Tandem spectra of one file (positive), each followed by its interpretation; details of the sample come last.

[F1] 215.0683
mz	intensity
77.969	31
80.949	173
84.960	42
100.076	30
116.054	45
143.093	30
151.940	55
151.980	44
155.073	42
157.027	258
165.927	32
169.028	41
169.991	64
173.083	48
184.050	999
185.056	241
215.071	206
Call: Ion formula C11H12NaO3+; adduct and structure open. This ion alone may not settle the call. Eluted at 4.3 min.

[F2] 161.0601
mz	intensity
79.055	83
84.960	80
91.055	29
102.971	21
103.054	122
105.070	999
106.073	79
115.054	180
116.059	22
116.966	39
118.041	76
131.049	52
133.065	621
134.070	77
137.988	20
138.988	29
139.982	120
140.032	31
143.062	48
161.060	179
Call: Ion formula C10H9O2+; adduct and structure open. May be an in-source fragment. Eluted at 4.3 min.

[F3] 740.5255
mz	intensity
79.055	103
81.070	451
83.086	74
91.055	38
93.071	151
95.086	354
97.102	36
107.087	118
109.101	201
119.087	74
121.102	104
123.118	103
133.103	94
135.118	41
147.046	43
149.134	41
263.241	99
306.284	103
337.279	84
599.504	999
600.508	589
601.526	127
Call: Assigned ions: 599.504 C39H67O4+, 109.101 C8H13+, 95.086 C7H11+, 81.070 C6H9+. Lipid: PE 36:4 (C41H74NO8P, [M+H]+). Eluted at 4.3 min.

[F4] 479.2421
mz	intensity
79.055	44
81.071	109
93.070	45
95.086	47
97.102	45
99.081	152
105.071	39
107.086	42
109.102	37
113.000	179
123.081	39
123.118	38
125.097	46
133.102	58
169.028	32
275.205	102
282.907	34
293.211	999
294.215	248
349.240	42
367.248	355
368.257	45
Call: No annotation. Eluted at 4.3 min.

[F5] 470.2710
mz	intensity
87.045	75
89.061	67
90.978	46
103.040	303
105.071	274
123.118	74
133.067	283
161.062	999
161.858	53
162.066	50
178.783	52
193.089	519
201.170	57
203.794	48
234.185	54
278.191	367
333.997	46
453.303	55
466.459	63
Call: Unknown. Eluted at 4.4 min.

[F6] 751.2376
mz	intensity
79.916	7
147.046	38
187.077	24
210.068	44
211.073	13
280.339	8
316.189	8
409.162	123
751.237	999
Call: Likely formula C40H40O13 ([M+Na]+, ion C40H40NaO13+). This ion alone may not settle the call. Eluted at 4.4 min.

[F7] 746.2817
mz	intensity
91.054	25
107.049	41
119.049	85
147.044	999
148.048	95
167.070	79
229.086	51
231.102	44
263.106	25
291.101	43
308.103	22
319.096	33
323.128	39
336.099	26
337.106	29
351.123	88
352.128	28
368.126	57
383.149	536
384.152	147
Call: Likely formula C40H40O13 ([M+NH4]+, ion C40H44NO13+). Eluted at 4.4 min.
Possible structures for C40H40O13 [M+NH4]+ (probability): COc1cc(C2OC(c3cc(OC)c(O)c(OC)c3)C(COC(=O)C=Cc3ccc(O)cc3)C2COC(=O)C=Cc2ccc(O)cc2)cc(OC)c1O: 0.30; COc1cc(C2OC(c3cc(OC)c(O)c(OC)c3)C(COC(=O)C=Cc3ccc(O)cc3)C2COC(=O)C=Cc2ccc(O)cc2)cc(CO)c1O: 0.07; something else: 0.63

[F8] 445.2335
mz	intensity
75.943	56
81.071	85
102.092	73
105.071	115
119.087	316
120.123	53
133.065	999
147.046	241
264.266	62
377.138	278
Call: Unknown. Eluted at 4.4 min.

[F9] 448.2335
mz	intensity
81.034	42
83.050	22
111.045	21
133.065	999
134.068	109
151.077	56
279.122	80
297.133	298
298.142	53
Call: Likely formula C24H30O7 ([M+NH4]+, ion C24H34NO7+). Likely class: Benzene and substituted derivatives. Eluted at 4.6 min.

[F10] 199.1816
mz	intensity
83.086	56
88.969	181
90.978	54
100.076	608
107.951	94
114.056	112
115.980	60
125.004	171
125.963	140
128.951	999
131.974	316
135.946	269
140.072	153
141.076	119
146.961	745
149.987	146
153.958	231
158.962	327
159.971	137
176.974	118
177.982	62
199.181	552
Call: Unknown. Eluted at 4.7 min.

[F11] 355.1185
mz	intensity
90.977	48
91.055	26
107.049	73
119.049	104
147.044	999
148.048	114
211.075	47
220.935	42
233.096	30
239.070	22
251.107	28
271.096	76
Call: Fragment formulas: 271.096 C16H15O4+, 147.044 C9H7O2+, 119.049 C8H7O+, 107.049 C7H7O+. Level 3: related to the [M+H]+ ion of Bisdemethoxycurcumin, O=C(C=Cc1ccc(O)cc1)CC(=O)C=Cc1ccc(O)cc1, with +CH2O2 (+46.0055 Da). (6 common, 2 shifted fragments) Formula C20H18O6, [M+H]+. The formula is firmer than the structure. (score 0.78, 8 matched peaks). Eluted at 4.8 min.

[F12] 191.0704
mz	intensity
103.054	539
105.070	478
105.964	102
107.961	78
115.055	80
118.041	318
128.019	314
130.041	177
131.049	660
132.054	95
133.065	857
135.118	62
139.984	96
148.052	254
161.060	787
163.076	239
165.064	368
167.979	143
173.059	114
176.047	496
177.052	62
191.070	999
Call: Ion formula C11H11O3+; adduct and structure open. Eluted at 4.8 min.

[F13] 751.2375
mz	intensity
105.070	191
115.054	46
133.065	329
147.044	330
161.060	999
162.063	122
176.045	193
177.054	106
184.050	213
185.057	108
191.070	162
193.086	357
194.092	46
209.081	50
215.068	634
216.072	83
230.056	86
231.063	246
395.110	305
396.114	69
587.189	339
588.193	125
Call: Likely formula C40H40O13 ([M+Na]+, ion C40H40NaO13+). Eluted at 4.8 min.

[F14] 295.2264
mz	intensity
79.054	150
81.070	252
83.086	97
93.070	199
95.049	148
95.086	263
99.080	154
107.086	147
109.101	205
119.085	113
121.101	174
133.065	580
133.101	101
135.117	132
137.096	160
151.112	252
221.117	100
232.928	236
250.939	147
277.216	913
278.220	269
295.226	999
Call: Ion formula C18H31O3+; adduct and structure open. Eluted at 4.8 min.

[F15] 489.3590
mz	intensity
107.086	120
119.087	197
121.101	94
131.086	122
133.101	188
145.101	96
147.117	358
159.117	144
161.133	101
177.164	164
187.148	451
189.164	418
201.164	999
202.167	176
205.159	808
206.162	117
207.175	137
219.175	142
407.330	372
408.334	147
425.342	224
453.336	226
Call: Level 3: C30H48O5 | [M+H]+ | euscaphic acid or isomer | CC1CCC2(C(=O)O)CCC3(C)C(=CCC4C5(C)CC(O)C(O)C(C)(C)C5CCC43C)C2C1(C)O The spectrum does not separate it from arjunic acid (CC1(C)CCC2(C(=O)O)CCC3(C)C(=CCC4C5(C)CC(O)C(O)C(C)(C)C5CCC43C)C2C1O). Belongs to Lipids and lipid-like molecules / Prenol lipids. Eluted at 4.8 min.

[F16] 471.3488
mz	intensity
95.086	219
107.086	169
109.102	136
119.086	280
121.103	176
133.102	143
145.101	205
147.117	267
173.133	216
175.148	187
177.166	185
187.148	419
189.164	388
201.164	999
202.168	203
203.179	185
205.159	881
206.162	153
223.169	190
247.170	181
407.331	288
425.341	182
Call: Ion formula C30H47O4+; adduct and structure open. Likely class: Prenol lipids. Eluted at 4.8 min.
Possible structures (probability): euscaphic acid, CC1CCC2(C(=O)O)CCC3(C)C(=CCC4C5(C)CC(O)C(O)C(C)(C)C5CCC43C)C2C1(C)O as [M+H-H2O]+: 0.30; Goreishic acid I, CC1=C2C3=CCC4C5(C)CC(O)C(O)C(C)(C)C5CCC4(C)C3(C)CCC2(C(=O)O)CCC1C as [M+H]+: 0.04; 3-Oxopomolic acid, CC1CCC2(C(=O)O)CCC3(C)C(=CCC4C5(C)CCC(=O)C(C)(C)C5CCC43C)C2C1(C)O as [M+H]+: 0.03; something else: 0.63

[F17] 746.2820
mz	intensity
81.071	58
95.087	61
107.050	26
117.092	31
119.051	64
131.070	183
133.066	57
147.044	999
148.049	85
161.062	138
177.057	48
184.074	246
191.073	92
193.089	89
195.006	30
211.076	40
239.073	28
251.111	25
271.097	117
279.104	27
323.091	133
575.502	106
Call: Likely formula C40H40O13 ([M+NH4]+, ion C40H44NO13+). Eluted at 4.9 min.
Possible structures for C40H40O13 [M+NH4]+ (probability): COc1cc(C=CC(=O)OCC(Oc2c(OC)cc(C=CCOC(=O)C=Cc3ccc(O)cc3)cc2OC)C(O)c2ccc(O)c(OC)c2)ccc1O (in silico): 0.07; COc1cc(C=CC(=O)OCC=Cc2cc(OC)c(OC(COC(=O)C=Cc3ccc(O)cc3)C(O)c3ccc(O)c(OC)c3)c(OC)c2)ccc1O (in silico): 0.03; something else: 0.90

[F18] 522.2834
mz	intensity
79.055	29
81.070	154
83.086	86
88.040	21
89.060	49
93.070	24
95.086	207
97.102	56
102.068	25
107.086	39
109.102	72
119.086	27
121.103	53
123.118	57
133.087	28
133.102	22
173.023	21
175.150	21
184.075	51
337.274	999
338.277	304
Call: Fragment formulas: 337.274 C21H37O3+, 95.086 C7H11+, 81.070 C6H9+. Ion formula C24H45NO9P+; adduct and structure open. Likely class: Glycerophospholipids. Eluted at 5.0 min.

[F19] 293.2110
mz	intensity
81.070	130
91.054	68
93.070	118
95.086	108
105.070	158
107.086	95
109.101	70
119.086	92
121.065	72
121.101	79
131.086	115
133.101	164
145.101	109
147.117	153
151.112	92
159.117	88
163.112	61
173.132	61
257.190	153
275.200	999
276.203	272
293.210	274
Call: Fragments: 275.200 C18H27O2+, 257.190 C18H25O+, 147.117 C11H15+, 133.101 C10H13+, 105.070 C8H9+, 81.070 C6H9+. Likely formula C18H28O3 ([M+H]+, ion C18H29O3+). Eluted at 5.0 min.
Possible structures for C18H28O3 [M+H]+ (probability): 10-OPDA, CCC=CCC1C=CC(=O)C1CCCCCCCC(=O)O: 0.11; 8-[3-oxo-2-[(E)-pent-2-enyl]cyclopenten-1-yl]octanoic acid, CCC=CCC1=C(CCCCCCCC(=O)O)CCC1=O: 0.11; something else: 0.78

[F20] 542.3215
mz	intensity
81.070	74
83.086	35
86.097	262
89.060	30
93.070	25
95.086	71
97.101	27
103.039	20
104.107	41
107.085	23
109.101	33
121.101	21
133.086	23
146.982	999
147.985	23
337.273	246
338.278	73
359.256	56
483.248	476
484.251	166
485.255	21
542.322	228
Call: Main product ions: 483.248 C23H41NaO7P+, 146.982 C2H5NaO4P+, 86.097 C5H12N+. Likely formula C26H50NO7P ([M+Na]+, ion C26H50NNaO7P+). Likely class: Glycerophospholipids. Eluted at 5.0 min.

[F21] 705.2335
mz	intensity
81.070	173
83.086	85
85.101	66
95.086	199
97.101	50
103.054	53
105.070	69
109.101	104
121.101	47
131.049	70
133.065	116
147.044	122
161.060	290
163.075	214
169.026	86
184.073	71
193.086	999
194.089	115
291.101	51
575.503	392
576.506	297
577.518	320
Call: Fragments: 193.086 C11H13O3+, 163.075 C10H11O2+, 161.060 C10H9O2+, 95.086 C7H11+. Likely formula C39H38O11 ([M+Na]+, ion C39H38NaO11+). Eluted at 5.0 min.

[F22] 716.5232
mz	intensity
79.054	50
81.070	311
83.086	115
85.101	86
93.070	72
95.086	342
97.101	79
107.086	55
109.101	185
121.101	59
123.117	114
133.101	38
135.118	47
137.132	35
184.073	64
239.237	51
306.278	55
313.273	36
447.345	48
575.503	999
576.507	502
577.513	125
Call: Ion formula C39H75NO8P+; adduct and structure open. Likely class: Glycerophospholipids. Eluted at 5.0 min.

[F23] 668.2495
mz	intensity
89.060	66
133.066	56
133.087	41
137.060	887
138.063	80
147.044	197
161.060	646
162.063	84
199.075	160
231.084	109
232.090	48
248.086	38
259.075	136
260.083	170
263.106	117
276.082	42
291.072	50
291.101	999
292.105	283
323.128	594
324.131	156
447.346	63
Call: Assigned ions: 323.128 C20H19O4+, 291.101 C19H15O3+, 161.060 C10H9O2+, 137.060 C8H9O2+. Likely formula C38H34O10 ([M+NH4]+, ion C38H38NO10+). Likely class: 2-arylbenzofuran flavonoids. Eluted at 5.0 min.
Possible structures for C38H34O10 [M+NH4]+ (probability): COc1cc(C2Oc3c(OC)cc(C=CCOC(=O)C=Cc4ccc(O)cc4)cc3C2COC(=O)C=Cc2ccc(O)cc2)ccc1O (in silico): 0.16; COc1cc(C2Oc3c(ccc(C=CCOC(=O)C=Cc4ccc(O)cc4)c3OC)C2COC(=O)C=Cc2ccc(O)cc2)ccc1O (in silico): 0.03; something else: 0.81

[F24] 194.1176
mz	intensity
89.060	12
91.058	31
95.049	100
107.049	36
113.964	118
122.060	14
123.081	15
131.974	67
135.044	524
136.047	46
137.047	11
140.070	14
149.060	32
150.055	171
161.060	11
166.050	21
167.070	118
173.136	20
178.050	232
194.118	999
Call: Peaks explained: 150.055 C8H8NO2+, 149.060 C9H9O2+, 135.044 C8H7O2+, 107.049 C7H7O+, 95.049 C6H7O+. Ion formula C11H16NO2+; adduct and structure open. Eluted at 5.0 min.

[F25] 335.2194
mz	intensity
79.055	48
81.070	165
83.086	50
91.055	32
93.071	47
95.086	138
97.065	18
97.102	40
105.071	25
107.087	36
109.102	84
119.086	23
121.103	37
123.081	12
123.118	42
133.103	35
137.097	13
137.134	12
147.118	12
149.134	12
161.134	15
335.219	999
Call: Ion formula C18H32NaO4+; adduct and structure open. This ion alone may not settle the call. Eluted at 5.1 min.

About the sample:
Species: Zea mays
Acquired on: Q-Exactive
Preparation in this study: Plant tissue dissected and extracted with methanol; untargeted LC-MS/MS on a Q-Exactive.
Material: corn plant tissue
Treatment: untreated control
Extract: methanol
Project: Corn-Bacillus Interaction V
